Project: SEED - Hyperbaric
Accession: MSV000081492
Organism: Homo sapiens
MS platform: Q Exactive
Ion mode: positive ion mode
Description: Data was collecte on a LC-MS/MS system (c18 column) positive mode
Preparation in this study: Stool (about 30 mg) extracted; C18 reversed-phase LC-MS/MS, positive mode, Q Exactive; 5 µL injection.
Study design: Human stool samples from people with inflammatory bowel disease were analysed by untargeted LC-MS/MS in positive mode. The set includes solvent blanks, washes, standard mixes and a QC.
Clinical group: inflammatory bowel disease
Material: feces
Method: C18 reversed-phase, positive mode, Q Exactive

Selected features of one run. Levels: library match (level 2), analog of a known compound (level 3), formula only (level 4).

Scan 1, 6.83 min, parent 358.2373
strong (>30%): 358.237 [C22H32NO3+ (precursor)] 135.044 [C8H7O2+]
medium (5-30%): 285.146 161.059 [C10H9O2+ loss of C12H23NO] 86.096 [C5H12N+] 81.070 [C6H9+] 74.096 [C4H12N+]
weak (<5%): 346.331 168.185 121.065 [C8H9O+] 113.059 [C6H9O2+] 100.906 95.086 [C7H11+] 90.977 67.927 61.006 57.071 [C4H9+]
Ion formula C22H32NO3+; adduct and structure open. Class: Benzodioxoles.

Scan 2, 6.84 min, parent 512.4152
strong (>30%): 327.201 [C14H31O8+ loss of C12H27N] 133.086 [C6H13O3+] 89.060 [C4H9O2+]
medium (5-30%): 177.112 [C8H17O4+]
weak (<5%): 239.149
Ion C26H58NO8+, likely [M+NH4]+ of C26H54O8; structure open. Class: Organooxygen compounds.
Structure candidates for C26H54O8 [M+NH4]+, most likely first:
  Dodecylheptaglycol, CCCCCCCCCCCCOCCOCCOCCOCCOCCOCCOCCO: 0.30
  CCCCCCCCCCC(C)OCCOCCOCCOCCOCCOCCOCCO (in silico): 0.05
  other: 0.65

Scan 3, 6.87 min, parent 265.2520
strong (>30%): 265.252 [C18H33O+ (precursor)] 247.242 [C18H31+ loss of H2O] 135.117 [C10H15+ loss of C8H18O] 121.101 [C9H13+ loss of C9H20O] 109.101 [C8H13+ loss of C10H20O] 97.101 [C7H13+ loss of C11H20O] 95.086 [C7H11+ loss of C11H22O] 83.086 [C6H11+ loss of C12H22O] 81.070 [C6H9+ loss of C12H24O] 69.070 [C5H9+ loss of C13H24O]
medium (5-30%): 191.179 [C14H23+ loss of C4H10O] 163.148 [C12H19+ loss of C6H14O] 151.148 [C11H19+ loss of C7H14O] 149.133 [C11H17+ loss of C7H16O] 137.133 [C10H17+ loss of C8H16O] 129.988 123.117 [C9H15+ loss of C9H18O] 111.117 [C8H15+ loss of C10H18O] 107.085 [C8H11+ loss of C10H22O] 97.065 [C6H9O+ loss of C12H24] 93.070 [C7H9+ loss of C11H24O] 85.101 [C6H13+ loss of C12H20O] 79.054 [C6H7+ loss of C12H26O] 71.086 [C5H11+ loss of C13H22O] 67.055 [C5H7+ loss of C13H26O] 62.982 57.070 [C4H9+] 55.055 [C4H7+]
Ion formula C18H33O+; adduct and structure open.

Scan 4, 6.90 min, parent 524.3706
strong (>30%): 184.073 [C5H15NO4P+] 104.107 [C5H14NO+]
medium (5-30%): 524.371 [C26H55NO7P+ (precursor)] 506.362 [C26H53NO6P+ loss of H2O] 125.000 [C2H6O4P+] 86.096 [C5H12N+] 60.081 [C3H10N+]
weak (<5%): 185.076
Lipid: LPC 18:0 (C26H54NO7P, [M+H]+).

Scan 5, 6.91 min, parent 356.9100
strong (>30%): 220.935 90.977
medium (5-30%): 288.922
Not annotated.

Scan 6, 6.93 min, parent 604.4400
strong (>30%): 133.086 89.060
medium (5-30%): 305.247 [C20H33O2+] 261.221 [C18H29O+] 177.112 165.091 [C10H13O2+] 147.080 [C10H11O+] 121.065 [C8H9O+] 87.044 [C4H7O2+] 85.101 [C6H13+] 71.086 [C5H11+] 57.071 [C4H9+]
weak (<5%): 590.235 441.896 233.236 163.111 [C11H15O+] 140.029
Level 3: related to the [M+NH4]+ ion of Nonoxynol-9, CCCCCCCCCc1ccc(OCCOCCOCCOCCOCCOCCOCCOCCOCCO)cc1, with -CH2O (-30.0106 Da). Ion C32H62NO9+, neutral C32H58O9. Treat the relationship as a lead only.

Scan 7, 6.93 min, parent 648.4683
strong (>30%): 133.086 89.060
medium (5-30%): 392.369 305.247 [C20H33O2+] 261.222 [C18H29O+] 177.112 165.090 [C10H13O2+] 121.065 [C8H9O+] 90.977 87.044 [C4H7O2+] 85.101 [C6H13+] 71.086 [C5H11+] 57.070 [C4H9+]
weak (<5%): 330.099 141.149 83.012 70.015 64.978
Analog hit: Nonoxynol-9 | CCCCCCCCCc1ccc(OCCOCCOCCOCCOCCOCCOCCOCCOCCO)cc1 | [M+NH4]+ | delta +14.0157 | +CH2. That gives C34H62O10 ([M+NH4]+). Reads as one more CH2 (methylated form or homolog). The link is tentative.

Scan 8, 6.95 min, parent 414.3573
strong (>30%): 132.102 [C6H14NO2+] 86.096 [C5H12N+]
medium (5-30%): 396.348 [C24H46NO3+ loss of H2O] 350.342 [C23H44NO+ loss of CH2O2 + H2O] 271.154 165.091 133.086 121.065 90.977 89.060 71.086 [C5H11+]
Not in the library, but it fragments like 3-hydroxyhexadecanoyl leucine (CCCCCCCCCCCCCC(O)CC(=O)NC(CC(C)C)C(=O)O) offset by +28.0313 = +C2H4. So [M+H]+ of C24H47NO4. The link is tentative.

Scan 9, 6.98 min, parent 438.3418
strong (>30%): 133.086 [C6H13O3+] 103.075 [C5H11O2+] 103.039 [C4H7O3+] 90.977 89.060 [C4H9O2+] 71.086 [C5H11+]
medium (5-30%): 253.129 [C10H21O7+ loss of C12H27N] 207.124 [C9H19O5+] 158.965 147.065 [C6H11O4+] 121.087 [C5H13O3+] 97.101 [C7H13+] 87.044 [C4H7O2+] 85.101 [C6H13+] 59.050 [C3H7O+] 57.070 [C4H9+]
weak (<5%): 301.274 [C18H37O3+ loss of C4H11NO4] 257.248 [C16H33O2+ loss of C6H15NO5] 157.186 131.071 [C6H11O3+] 80.948 73.065 68.003
Ion C22H48NO7+, likely [M+NH4]+ of C22H44O7; structure open.
Structure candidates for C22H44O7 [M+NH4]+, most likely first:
  3,6,9,12,15-Pentaoxaheptacosanoicacid, CCCCCCCCCCCCOCCOCCOCCOCCOCC(=O)O: 0.49
  other: 0.51

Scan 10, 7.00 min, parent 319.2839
strong (>30%): 89.060 71.086 [C5H11+]
medium (5-30%): 151.096 [C6H15O4+ loss of C12H24] 133.086 107.070 [C4H11O3+] 85.101 [C6H13+] 57.070 [C4H9+]
weak (<5%): 90.977
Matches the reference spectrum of Triethylene Glycol Monododecyl Ether. Formula C18H38O4, ion [M+H]+, structure CCCCCCCCCCCCOCCOCCOCCO. Chain, branch and double-bond positions are not determined.

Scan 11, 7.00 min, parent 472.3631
strong (>30%): 315.180 [C16H27O6+ loss of C10H23N] 165.091 [C10H13O2+] 133.086 121.065 [C8H9O+] 89.060 85.101 [C6H13+] 71.086 [C5H11+]
medium (5-30%): 455.338 [C26H47O6+ loss of NH3] 447.346 405.192 316.183 305.247 261.222 209.117 [C12H17O3+] 200.952 177.112 147.080 [C10H11O+] 93.070 [C7H9+] 90.977 64.978 57.070 [C4H9+]
weak (<5%): 271.154 [C14H23O5+] 135.081 87.044 [C4H7O2+]
Ion C26H50NO6+, likely [M+NH4]+ of C26H46O6; structure open.
Structure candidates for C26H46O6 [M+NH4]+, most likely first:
  CCCCCCCC(C)(C)c1ccc(OCCOCCOCCOCCOCCO)cc1 (in silico): 0.07
  CCCCCCCCCCc1ccc(OCCOCCOCCOCCOCCO)cc1 (in silico): 0.06
  other: 0.87

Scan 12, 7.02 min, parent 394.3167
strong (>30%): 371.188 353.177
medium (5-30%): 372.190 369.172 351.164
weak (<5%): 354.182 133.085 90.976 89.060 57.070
Not annotated.

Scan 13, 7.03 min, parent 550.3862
strong (>30%): 184.073 [C5H15NO4P+] 104.107 [C5H14NO+]
medium (5-30%): 550.385 [C28H57NO7P+ (precursor)] 125.000 [C2H6O4P+] 86.097 [C5H12N+] 60.081 [C3H10N+]
weak (<5%): 532.377 [C28H55NO6P+ loss of H2O]
[M+H]+ of LPC 20:1, C28H56NO7P (rule-based lipid annotation). The chain is known only by its carbons and double bonds.

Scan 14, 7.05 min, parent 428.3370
strong (>30%): 271.154 [C14H23O5+ loss of C10H23N] 165.091 [C10H13O2+] 121.065 [C8H9O+] 89.060 85.029 [C4H5O2+]
medium (5-30%): 343.222 209.117 [C12H17O3+] 133.086 85.101 [C6H13+] 71.086 [C5H11+] 60.081 [C3H10N+] 57.070 [C4H9+]
weak (<5%): 272.156 90.977
Fragments are those of a acylcarnitine. Mass fits CAR 17:1;O, C24H45NO5, as [M+H]+.

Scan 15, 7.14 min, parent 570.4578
strong (>30%): 133.086 [C6H13O3+] 89.060 [C4H9O2+]
medium (5-30%): 371.227 [C16H35O9+ loss of C13H29N] 221.138 [C10H21O5+] 177.112 [C8H17O4+] 87.044 [C4H7O2+] 85.101 [C6H13+] 71.086 [C5H11+] 57.070 [C4H9+]
weak (<5%): 447.348 90.977 73.065 [C4H9O+]
Ion C29H64NO9+, likely [M+NH4]+ of C29H60O9; structure open. Class: Organooxygen compounds.
Structure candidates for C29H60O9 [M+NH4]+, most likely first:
  CCCCCCCCCCCC(C)OCCOCCOCCOCCOCCOCCOCCOCCO: 0.26
  CCCCCCCCCCCCCOCCOCCOCCOCCOCCOCCOCCOCCO: 0.14
  CCCCCCCCCCC(CC)OCCOCCOCCOCCOCCOCCOCCOCCO (in silico): 0.04
  CCCCCCC(CCCCCC)OCCOCCOCCOCCOCCOCCOCCOCCO (in silico): 0.03
  other: 0.53

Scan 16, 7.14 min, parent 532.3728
strong (>30%): 473.301 [C23H47NaO6P+ loss of C3H9N] 104.107 [C5H14NO+]
medium (5-30%): 532.375 [C26H56NNaO6P+ (precursor)] 474.305 146.982 [C2H5NaO4P+] 86.097 [C5H12N+]
Lipid LPC O-18:0 (C26H56NO6P, [M+Na]+), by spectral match. Branching and the place of the chain on the backbone are not determined.

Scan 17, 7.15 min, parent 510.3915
strong (>30%): 104.107 [C5H14NO+]
medium (5-30%): 510.392 [C26H57NO6P+ (precursor)] 184.073 [C5H15NO4P+] 125.000 [C2H6O4P+] 90.977 86.097 [C5H12N+]
weak (<5%): 60.081 [C3H10N+]
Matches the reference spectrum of LPC O-18:0: C26H56NO6P, ion [M+H]+. The spectrum gives chain length, not branching or attachment site.

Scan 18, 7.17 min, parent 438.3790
strong (>30%): 90.977 89.060 71.086 [C5H11+] 57.070 [C4H9+]
medium (5-30%): 389.711 337.205 319.196 314.035 239.150 220.935 160.808 158.964 140.069 133.857 133.086 131.107 [C7H15O2+] 111.025 85.101 [C6H13+] 73.930 64.978 59.050 [C3H7O+]
weak (<5%): 58.899
Ion C23H52NO6+, likely [M+NH4]+ of C23H48O6; structure open. Class: Organooxygen compounds.
Structure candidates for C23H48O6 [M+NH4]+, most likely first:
  2-[2-[2-[2-(2-tridecoxyethoxy)ethoxy]ethoxy]ethoxy]ethanol, CCCCCCCCCCCCCOCCOCCOCCOCCOCCO: 0.49
  other: 0.51

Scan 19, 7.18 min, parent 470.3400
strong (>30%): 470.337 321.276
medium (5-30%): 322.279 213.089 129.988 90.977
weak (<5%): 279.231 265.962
Unknown.

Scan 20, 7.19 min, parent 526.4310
strong (>30%): 327.201 [C14H31O8+ loss of C13H29N] 133.086 89.060
medium (5-30%): 177.112 57.070 [C4H9+]
weak (<5%): 85.101 71.086 [C5H11+]
Ion C27H60NO8+, likely [M+NH4]+ of C27H56O8; structure open. Class: Organooxygen compounds.
Structure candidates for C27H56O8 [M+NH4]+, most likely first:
  CCCCCCCCCCCCCOCCOCCOCCOCCOCCOCCOCCO: 0.19
  CCCCCCCCCCCC(C)OCCOCCOCCOCCOCCOCCOCCO (in silico): 0.10
  other: 0.71

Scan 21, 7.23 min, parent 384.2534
strong (>30%): 384.254 [C24H34NO3+ (precursor)] 135.044 [C8H7O2+]
medium (5-30%): 283.169 [C19H23O2+ loss of C5H11NO] 187.075 [C12H11O2+ loss of C12H23NO] 175.075 [C11H11O2+] 173.060 [C11H9O2+] 161.059 [C10H9O2+] 149.060 [C9H9O2+] 136.047 131.049 [C9H7O+] 123.044 [C7H7O2+] 90.977 86.096 [C5H12N+] 81.070 57.070 [C4H9+]
weak (<5%): 311.163 [C20H23O3+ loss of C4H11N] 128.107 [C7H14NO+]
Putatively guineensine (C24H33NO3, [M+H]+): CC(C)CNC(=O)C=CC=CCCCCCCC=Cc1ccc2c(c1)OCO2 The spectrum does not place double bonds or branches.

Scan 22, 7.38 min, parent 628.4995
strong (>30%): 89.060 [C4H9O2+] 85.101 [C6H13+] 71.086 [C5H11+] 57.070 [C4H9+]
medium (5-30%): 301.272 [C18H37O3+] 288.921 257.247 [C16H33O2+] 220.934 161.117 [C8H17O3+] 133.086 [C6H13O3+] 117.091 [C6H13O2+] 97.101 [C7H13+] 90.977 87.044 [C4H7O2+] 73.065 [C4H9O+] 59.049 [C3H7O+]
weak (<5%): 447.351 350.205 255.771 221.138 213.222 157.862 131.106 124.105 113.132 [C8H17+] 111.117 [C8H15+] 99.117 [C7H15+] 69.070 [C5H9+]
Ion C32H70NO10+, likely [M+NH4]+ of C32H66O10; structure open. Class: Organooxygen compounds.
Structure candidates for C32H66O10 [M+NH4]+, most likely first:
  CCCCCCCCCCOCC(C)OCC(C)OCC(C)OCC(C)OCCOCCOCCOCCOCCO (in silico): 0.17
  other: 0.83
